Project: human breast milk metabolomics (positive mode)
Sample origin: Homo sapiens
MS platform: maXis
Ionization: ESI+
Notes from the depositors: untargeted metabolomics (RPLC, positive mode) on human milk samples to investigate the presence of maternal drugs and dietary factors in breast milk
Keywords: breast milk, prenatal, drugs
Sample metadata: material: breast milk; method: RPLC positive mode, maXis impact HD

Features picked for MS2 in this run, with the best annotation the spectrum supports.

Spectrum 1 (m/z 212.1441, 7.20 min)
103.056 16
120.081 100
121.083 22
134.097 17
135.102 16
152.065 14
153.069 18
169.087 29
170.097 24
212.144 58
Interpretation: Likely formula C15H17N ([M+H]+, ion C15H18N+). Estimated probability 0.93.
Peak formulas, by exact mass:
m/z 103.056 C8H7+
m/z 120.081 C8H10N+
m/z 134.097 C9H12N+
m/z 153.069 C12H9+
m/z 170.097 C12H12N+
m/z 212.144 C15H18N+ (precursor)

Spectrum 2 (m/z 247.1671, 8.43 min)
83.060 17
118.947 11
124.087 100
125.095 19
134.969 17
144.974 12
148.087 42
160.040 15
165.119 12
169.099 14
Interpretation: Composition C12H19N6+; not identified further. Estimated probability 0.94.
Peak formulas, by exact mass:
m/z 83.060 C4H7N2+
m/z 124.087 C6H10N3+
m/z 148.087 C8H10N3+
